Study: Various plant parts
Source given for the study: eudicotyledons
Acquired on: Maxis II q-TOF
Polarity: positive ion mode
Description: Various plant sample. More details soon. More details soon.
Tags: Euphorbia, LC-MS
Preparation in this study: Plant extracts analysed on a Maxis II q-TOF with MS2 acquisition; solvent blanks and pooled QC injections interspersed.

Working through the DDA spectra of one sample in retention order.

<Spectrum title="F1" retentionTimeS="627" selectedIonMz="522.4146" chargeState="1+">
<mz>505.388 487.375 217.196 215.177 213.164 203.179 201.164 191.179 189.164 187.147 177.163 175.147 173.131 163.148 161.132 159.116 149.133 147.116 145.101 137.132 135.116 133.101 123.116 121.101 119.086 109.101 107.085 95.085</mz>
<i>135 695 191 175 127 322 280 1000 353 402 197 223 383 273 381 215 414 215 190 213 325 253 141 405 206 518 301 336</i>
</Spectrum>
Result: Ion C31H56NO5+, likely [M+NH4]+ of C31H52O5; structure open. (p = 0.99).
Annotated peaks: 95.085: C7H11+; 107.085: C8H11+; 109.101: C8H13+; 119.086: C9H11+; 133.101: C10H13+; 137.132: C10H17+; 145.101: C11H13+; 147.116: C11H15+; 159.116: C12H15+; 173.131: C13H17+; 175.147: C13H19+; 177.163: C13H21+; 187.147: C14H19+; 201.164: C15H21+; 213.164: C16H21+; 215.177: C16H23+; 217.196: C16H25+; 487.375: C31H51O4+ (H2O + NH3 lost); 505.388: C31H53O5+ (NH3 lost)

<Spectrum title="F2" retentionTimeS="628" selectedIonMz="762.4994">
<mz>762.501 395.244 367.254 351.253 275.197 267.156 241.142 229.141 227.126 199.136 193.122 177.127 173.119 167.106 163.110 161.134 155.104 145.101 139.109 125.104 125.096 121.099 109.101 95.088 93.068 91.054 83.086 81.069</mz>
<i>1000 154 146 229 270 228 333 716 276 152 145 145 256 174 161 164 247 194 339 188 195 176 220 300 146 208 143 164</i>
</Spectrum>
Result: No confident match or formula.

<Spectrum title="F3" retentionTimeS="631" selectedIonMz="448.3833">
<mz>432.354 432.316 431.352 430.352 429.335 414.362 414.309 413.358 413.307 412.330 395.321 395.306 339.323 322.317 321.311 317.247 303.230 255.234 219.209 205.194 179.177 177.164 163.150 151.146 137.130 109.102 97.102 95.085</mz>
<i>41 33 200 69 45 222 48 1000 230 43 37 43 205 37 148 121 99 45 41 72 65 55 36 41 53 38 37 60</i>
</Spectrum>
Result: No confident match or formula.

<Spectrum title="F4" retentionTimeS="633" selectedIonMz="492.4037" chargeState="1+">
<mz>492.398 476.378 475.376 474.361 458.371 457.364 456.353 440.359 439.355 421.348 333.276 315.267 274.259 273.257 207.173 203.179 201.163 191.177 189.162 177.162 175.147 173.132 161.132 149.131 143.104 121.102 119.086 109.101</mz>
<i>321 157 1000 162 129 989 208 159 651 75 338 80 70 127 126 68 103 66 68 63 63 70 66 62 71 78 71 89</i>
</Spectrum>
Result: Ion formula C30H54NO4+; adduct and structure open. (p = 0.99).
Annotated peaks: 109.101: C8H13+; 119.086: C9H11+; 173.132: C13H17+; 175.147: C13H19+; 177.162: C13H21+; 201.163: C15H21+; 207.173: C14H23O+; 273.257: C20H33+; 315.267: C22H35O+; 333.276: C22H37O2+; 421.348: C30H45O+ (H9NO3 lost); 439.355: C30H47O2+ (2 H2O + NH3 lost); 457.364: C30H49O3+ (H2O + NH3 lost); 475.376: C30H51O4+ (NH3 lost); 492.398: C30H54NO4+ (precursor)

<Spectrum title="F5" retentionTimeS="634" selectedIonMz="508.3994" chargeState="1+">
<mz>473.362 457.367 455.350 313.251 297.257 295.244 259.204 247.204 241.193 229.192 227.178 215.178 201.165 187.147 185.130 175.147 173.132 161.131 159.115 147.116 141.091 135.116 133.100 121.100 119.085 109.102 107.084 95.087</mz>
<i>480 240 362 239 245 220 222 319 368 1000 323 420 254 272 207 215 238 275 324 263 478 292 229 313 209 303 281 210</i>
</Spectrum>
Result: Ion C30H54NO5+, likely [M+NH4]+ of C30H50O5; structure open. (p = 0.95).
Annotated peaks: 95.087: C7H11+; 107.084: C8H11+; 109.102: C8H13+; 119.085: C9H11+; 133.100: C10H13+; 141.091: C8H13O2+; 147.116: C11H15+; 159.115: C12H15+; 173.132: C13H17+; 175.147: C13H19+; 185.130: C14H17+; 187.147: C14H19+; 201.165: C15H21+; 215.178: C16H23+; 227.178: C17H23+; 229.192: C17H25+; 241.193: C18H25+; 247.204: C17H27O+; 259.204: C18H27O+; 455.350: C30H47O3+ (2 H2O + NH3 lost); 473.362: C30H49O4+ (H2O + NH3 lost)

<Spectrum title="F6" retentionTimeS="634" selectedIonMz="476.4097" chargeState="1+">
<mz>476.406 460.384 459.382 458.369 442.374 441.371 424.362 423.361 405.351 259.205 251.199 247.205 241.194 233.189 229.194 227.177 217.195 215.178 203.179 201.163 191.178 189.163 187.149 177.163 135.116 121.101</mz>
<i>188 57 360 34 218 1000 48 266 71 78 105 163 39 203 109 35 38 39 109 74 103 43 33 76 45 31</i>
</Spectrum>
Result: Ion C30H54NO3+, likely [M+NH4]+ of C30H50O3; structure open. (p = 0.97).
Annotated peaks: 177.163: C13H21+; 201.163: C15H21+; 229.194: C17H25+; 233.189: C16H25O+; 247.205: C17H27O+; 251.199: C16H27O2+; 259.205: C18H27O+; 405.351: C30H45+ (H9NO3 lost); 423.361: C30H47O+ (2 H2O + NH3 lost); 441.371: C30H49O2+ (H2O + NH3 lost); 459.382: C30H51O3+ (NH3 lost); 476.406: C30H54NO3+ (precursor)

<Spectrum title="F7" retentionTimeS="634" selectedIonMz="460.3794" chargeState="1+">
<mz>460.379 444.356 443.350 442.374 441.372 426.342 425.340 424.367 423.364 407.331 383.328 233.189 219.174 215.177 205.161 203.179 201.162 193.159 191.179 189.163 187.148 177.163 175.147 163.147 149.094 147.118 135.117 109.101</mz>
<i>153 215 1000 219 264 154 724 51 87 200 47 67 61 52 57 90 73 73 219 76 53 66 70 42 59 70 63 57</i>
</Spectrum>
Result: Ion C29H50NO3+, likely [M+NH4]+ of C29H46O3; structure open. (p = 0.96).
Annotated peaks: 109.101: C8H13+; 147.118: C11H15+; 149.094: C10H13O+; 175.147: C13H19+; 177.163: C13H21+; 187.148: C14H19+; 193.159: C13H21O+; 201.162: C15H21+; 205.161: C14H21O+; 215.177: C16H23+; 219.174: C15H23O+; 233.189: C16H25O+; 383.328: C27H43O+ (C2H7NO2 lost); 407.331: C29H43O+ (2 H2O + NH3 lost); 425.340: C29H45O2+ (H2O + NH3 lost); 443.350: C29H47O3+ (NH3 lost); 460.379: C29H50NO3+ (precursor)

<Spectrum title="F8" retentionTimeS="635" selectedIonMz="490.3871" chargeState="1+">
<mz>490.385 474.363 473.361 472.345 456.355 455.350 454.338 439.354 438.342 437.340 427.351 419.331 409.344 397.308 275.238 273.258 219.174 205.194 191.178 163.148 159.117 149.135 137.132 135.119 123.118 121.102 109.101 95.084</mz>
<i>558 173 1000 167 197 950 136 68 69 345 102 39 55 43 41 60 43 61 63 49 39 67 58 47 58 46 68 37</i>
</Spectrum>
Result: Ion C30H52NO4+, likely [M+NH4]+ of C30H48O4; structure open. (p = 0.99).
Annotated peaks: 109.101: C8H13+; 137.132: C10H17+; 205.194: C15H25+; 219.174: C15H23O+; 273.258: C20H33+; 275.238: C19H31O+; 397.308: C27H41O2+ (C3H11NO2 lost); 409.344: C29H45O+ (CH7NO3 lost); 427.351: C29H47O2+ (CH5NO2 lost); 437.340: C30H45O2+ (2 H2O + NH3 lost); 455.350: C30H47O3+ (H2O + NH3 lost); 473.361: C30H49O4+ (NH3 lost); 490.385: C30H52NO4+ (precursor)

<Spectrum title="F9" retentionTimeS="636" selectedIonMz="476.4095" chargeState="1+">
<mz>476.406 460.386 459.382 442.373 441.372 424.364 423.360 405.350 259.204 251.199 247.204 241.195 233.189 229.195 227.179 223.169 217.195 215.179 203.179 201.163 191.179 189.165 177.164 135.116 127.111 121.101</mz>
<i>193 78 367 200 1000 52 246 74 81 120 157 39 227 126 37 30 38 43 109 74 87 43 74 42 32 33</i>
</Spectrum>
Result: Ion C30H54NO3+, likely [M+NH4]+ of C30H50O3; structure open. (p = 0.97).
Annotated peaks: 177.164: C13H21+; 201.163: C15H21+; 215.179: C16H23+; 229.195: C17H25+; 233.189: C16H25O+; 247.204: C17H27O+; 251.199: C16H27O2+; 259.204: C18H27O+; 405.350: C30H45+ (H9NO3 lost); 423.360: C30H47O+ (2 H2O + NH3 lost); 441.372: C30H49O2+ (H2O + NH3 lost); 459.382: C30H51O3+ (NH3 lost); 476.406: C30H54NO3+ (precursor)

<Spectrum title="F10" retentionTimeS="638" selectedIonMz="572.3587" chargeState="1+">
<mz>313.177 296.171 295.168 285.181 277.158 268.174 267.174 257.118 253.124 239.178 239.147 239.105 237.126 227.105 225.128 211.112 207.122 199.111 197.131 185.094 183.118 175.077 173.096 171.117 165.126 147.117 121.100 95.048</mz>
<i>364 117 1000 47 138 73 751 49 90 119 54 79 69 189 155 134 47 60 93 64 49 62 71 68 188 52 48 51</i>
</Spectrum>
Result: Ion C33H50NO7+, likely [M+NH4]+ of C33H46O7; structure open. Class: Prenol lipids. (p = 0.98).
Annotated peaks: 95.048: C6H7O+; 147.117: C11H15+; 165.126: C11H17O+; 171.117: C13H15+; 173.096: C12H13O+; 183.118: C14H15+; 185.094: C13H13O+; 197.131: C15H17+; 199.111: C14H15O+; 207.122: C9H19O5+; 211.112: C15H15O+; 225.128: C16H17O+; 227.105: C15H15O2+; 237.126: C17H17O+; 239.105: C16H15O2+; 239.147: C10H23O6+; 239.178: C18H23+; 253.124: C17H17O2+; 257.118: C16H17O3+; 267.174: C19H23O+; 268.174: C11H26NO6+; 277.158: C20H21O+; 295.168: C20H23O2+; 313.177: C20H25O3+

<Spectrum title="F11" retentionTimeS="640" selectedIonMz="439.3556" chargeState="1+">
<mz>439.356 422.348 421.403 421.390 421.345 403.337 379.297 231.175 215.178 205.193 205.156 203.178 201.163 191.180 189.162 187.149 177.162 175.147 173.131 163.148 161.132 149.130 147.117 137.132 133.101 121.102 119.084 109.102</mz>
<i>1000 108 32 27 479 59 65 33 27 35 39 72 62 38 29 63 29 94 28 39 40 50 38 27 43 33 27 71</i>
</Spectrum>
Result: Ion formula C30H47O2+; adduct and structure open. (p = 0.98).
Annotated peaks: 109.102: C8H13+; 119.084: C9H11+; 133.101: C10H13+; 137.132: C10H17+; 147.117: C11H15+; 173.131: C13H17+; 175.147: C13H19+; 177.162: C13H21+; 187.149: C14H19+; 201.163: C15H21+; 205.156: C14H21O+; 205.193: C15H25+; 215.178: C16H23+; 231.175: C16H23O+; 379.297: C27H39O+ (C3H8O lost); 403.337: C30H43+ (2 H2O lost); 421.345: C30H45O+ (H2O lost); 439.356: C30H47O2+ (precursor)

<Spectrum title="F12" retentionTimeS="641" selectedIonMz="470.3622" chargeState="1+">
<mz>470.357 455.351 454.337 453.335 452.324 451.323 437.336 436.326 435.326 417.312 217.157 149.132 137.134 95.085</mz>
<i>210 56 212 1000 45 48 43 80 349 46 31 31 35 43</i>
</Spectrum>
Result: Ion C30H48NO3+, likely [M+NH4]+ of C30H44O3; structure open. (p = 0.96).
Annotated peaks: 95.085: C7H11+; 417.312: C30H41O+ (2 H2O + NH3 lost); 435.326: C30H43O2+ (H2O + NH3 lost); 453.335: C30H45O3+ (NH3 lost); 470.357: C30H48NO3+ (precursor)

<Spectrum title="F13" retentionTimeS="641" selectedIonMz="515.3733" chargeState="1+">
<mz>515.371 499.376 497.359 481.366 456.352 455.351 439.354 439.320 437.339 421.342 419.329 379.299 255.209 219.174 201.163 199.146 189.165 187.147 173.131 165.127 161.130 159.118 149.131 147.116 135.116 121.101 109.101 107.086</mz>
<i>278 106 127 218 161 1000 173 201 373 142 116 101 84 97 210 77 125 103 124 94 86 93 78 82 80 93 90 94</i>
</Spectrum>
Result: Ion formula C32H51O5+; adduct and structure open. (p = 1.00).
Annotated peaks: 107.086: C8H11+; 109.101: C8H13+; 147.116: C11H15+; 159.118: C12H15+; 165.127: C11H17O+; 173.131: C13H17+; 187.147: C14H19+; 199.146: C15H19+; 201.163: C15H21+; 219.174: C15H23O+; 255.209: C19H27+; 379.299: C27H39O+; 419.329: C30H43O+ (C2H8O4 lost); 421.342: C30H45O+ (C2H6O4 lost); 437.339: C30H45O2+ (C2H6O3 lost); 439.320: C29H43O3+ (C3H8O2 lost); 439.354: C30H47O2+ (C2H4O3 lost); 455.351: C30H47O3+ (C2H4O2 lost); 497.359: C32H49O4+ (H2O lost); 515.371: C32H51O5+ (precursor)

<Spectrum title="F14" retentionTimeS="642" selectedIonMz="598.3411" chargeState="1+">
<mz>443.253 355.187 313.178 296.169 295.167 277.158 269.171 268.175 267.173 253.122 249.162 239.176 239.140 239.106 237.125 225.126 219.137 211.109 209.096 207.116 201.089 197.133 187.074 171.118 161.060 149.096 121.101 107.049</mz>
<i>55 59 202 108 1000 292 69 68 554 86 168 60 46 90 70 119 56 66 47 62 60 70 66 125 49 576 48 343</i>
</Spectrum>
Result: Ion C34H48NO8+, likely [M+NH4]+ of C34H44O8; structure open. Class: Prenol lipids. (p = 0.95).
Annotated peaks: 107.049: C7H7O+; 149.096: C10H13O+; 161.060: C10H9O2+; 171.118: C13H15+; 187.074: C12H11O2+; 197.133: C15H17+; 201.089: C13H13O2+; 207.116: C16H15+; 209.096: C15H13O+; 211.109: C15H15O+; 219.137: C14H19O2+; 225.126: C16H17O+; 237.125: C17H17O+; 239.106: C16H15O2+; 249.162: C19H21+; 253.122: C17H17O2+; 267.173: C19H23O+; 269.171: C15H25O4+; 277.158: C20H21O+; 295.167: C20H23O2+; 313.178: C20H25O3+; 355.187: C22H27O4+

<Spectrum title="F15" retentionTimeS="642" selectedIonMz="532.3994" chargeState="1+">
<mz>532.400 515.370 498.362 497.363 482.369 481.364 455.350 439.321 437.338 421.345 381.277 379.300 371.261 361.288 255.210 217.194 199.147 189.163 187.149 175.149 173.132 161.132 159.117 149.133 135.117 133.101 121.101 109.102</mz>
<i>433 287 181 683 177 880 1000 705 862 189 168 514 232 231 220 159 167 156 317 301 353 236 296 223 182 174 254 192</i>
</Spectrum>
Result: Ion C32H54NO5+, likely [M+NH4]+ of C32H50O5; structure open. (p = 0.90).
Annotated peaks: 109.102: C8H13+; 133.101: C10H13+; 159.117: C12H15+; 173.132: C13H17+; 175.149: C13H19+; 187.149: C14H19+; 199.147: C15H19+; 217.194: C16H25+; 255.210: C19H27+; 371.261: C24H35O3+; 421.345: C30H45O+; 437.338: C30H45O2+ (C2H9NO3 lost); 439.321: C29H43O3+ (C3H11NO2 lost); 455.350: C30H47O3+ (C2H7NO2 lost); 497.363: C32H49O4+ (H2O + NH3 lost); 498.362: C31H48NO4+ (CH6O lost); 515.370: C32H51O5+ (NH3 lost); 532.400: C32H54NO5+ (precursor)

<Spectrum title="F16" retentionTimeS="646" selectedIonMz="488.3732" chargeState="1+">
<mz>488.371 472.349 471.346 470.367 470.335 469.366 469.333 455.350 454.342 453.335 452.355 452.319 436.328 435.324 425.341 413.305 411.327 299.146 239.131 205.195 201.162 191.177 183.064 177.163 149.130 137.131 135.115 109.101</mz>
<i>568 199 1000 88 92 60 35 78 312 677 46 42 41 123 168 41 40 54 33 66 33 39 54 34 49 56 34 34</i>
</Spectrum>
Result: Ion C30H50NO4+, likely [M+NH4]+ of C30H46O4; structure open. (p = 0.96).
Annotated peaks: 137.131: C10H17+; 183.064: C9H11O4+; 205.195: C15H25+; 413.305: C27H41O3+ (C3H9NO lost); 425.341: C29H45O2+ (CH5NO2 lost); 435.324: C30H43O2+ (2 H2O + NH3 lost); 452.355: C30H46NO2+ (2 H2O lost); 453.335: C30H45O3+ (H2O + NH3 lost); 470.367: C30H48NO3+ (H2O lost); 471.346: C30H47O4+ (NH3 lost); 488.371: C30H50NO4+ (precursor)

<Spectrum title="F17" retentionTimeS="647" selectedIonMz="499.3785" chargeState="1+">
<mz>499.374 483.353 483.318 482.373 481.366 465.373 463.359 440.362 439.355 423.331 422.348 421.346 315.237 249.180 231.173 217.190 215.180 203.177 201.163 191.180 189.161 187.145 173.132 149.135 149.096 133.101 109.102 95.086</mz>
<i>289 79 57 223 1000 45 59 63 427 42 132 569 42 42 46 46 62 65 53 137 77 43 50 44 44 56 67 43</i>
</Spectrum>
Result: Ion formula C32H51O4+; adduct and structure open. (p = 0.99).
Annotated peaks: 95.086: C7H11+; 109.102: C8H13+; 133.101: C10H13+; 149.096: C10H13O+; 173.132: C13H17+; 201.163: C15H21+; 215.180: C16H23+; 231.173: C16H23O+; 421.346: C30H45O+ (C2H6O3 lost); 439.355: C30H47O2+ (C2H4O2 lost); 463.359: C32H47O2+ (2 H2O lost); 481.366: C32H49O3+ (H2O lost); 499.374: C32H51O4+ (precursor)

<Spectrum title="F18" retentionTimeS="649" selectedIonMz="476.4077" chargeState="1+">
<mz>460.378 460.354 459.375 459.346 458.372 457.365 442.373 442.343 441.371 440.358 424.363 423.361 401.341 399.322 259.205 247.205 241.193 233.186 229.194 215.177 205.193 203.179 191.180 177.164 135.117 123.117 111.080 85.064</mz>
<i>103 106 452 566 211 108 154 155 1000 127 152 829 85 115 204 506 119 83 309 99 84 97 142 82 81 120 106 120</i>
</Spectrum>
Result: Ion C30H54NO3+, likely [M+NH4]+ of C30H50O3; structure open. (p = 0.96).
Annotated peaks: 85.064: C5H9O+; 111.080: C7H11O+; 177.164: C13H21+; 205.193: C15H25+; 215.177: C16H23+; 229.194: C17H25+; 241.193: C18H25+; 247.205: C17H27O+; 259.205: C18H27O+; 399.322: C27H43O2+ (C3H11NO lost); 401.341: C27H45O2+ (C3H9NO lost); 423.361: C30H47O+ (2 H2O + NH3 lost); 441.371: C30H49O2+ (H2O + NH3 lost)

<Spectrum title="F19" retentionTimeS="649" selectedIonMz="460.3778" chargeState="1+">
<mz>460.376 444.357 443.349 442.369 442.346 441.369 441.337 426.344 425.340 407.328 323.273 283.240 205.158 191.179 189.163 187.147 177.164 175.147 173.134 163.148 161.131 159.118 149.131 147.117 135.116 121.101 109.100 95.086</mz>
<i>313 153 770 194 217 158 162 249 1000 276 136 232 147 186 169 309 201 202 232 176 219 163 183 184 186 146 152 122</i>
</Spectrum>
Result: Ion C29H50NO3+, likely [M+NH4]+ of C29H46O3; structure open. (p = 0.94).
Annotated peaks: 95.086: C7H11+; 109.100: C8H13+; 147.117: C11H15+; 159.118: C12H15+; 175.147: C13H19+; 177.164: C13H21+; 187.147: C14H19+; 205.158: C14H21O+; 283.240: C21H31+; 407.328: C29H43O+ (2 H2O + NH3 lost); 425.340: C29H45O2+ (H2O + NH3 lost); 442.369: C29H48NO2+ (H2O lost); 443.349: C29H47O3+ (NH3 lost); 460.376: C29H50NO3+ (precursor)

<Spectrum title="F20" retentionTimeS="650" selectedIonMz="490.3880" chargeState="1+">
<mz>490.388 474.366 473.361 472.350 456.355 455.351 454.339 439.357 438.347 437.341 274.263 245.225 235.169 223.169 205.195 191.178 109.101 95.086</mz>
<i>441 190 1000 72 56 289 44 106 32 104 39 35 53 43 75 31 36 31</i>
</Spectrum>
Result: Ion C30H52NO4+, likely [M+NH4]+ of C30H48O4; structure open. (p = 0.94).
Annotated peaks: 205.195: C15H25+; 223.169: C14H23O2+; 235.169: C15H23O2+; 437.341: C30H45O2+ (2 H2O + NH3 lost); 455.351: C30H47O3+ (H2O + NH3 lost); 473.361: C30H49O4+ (NH3 lost); 490.388: C30H52NO4+ (precursor)
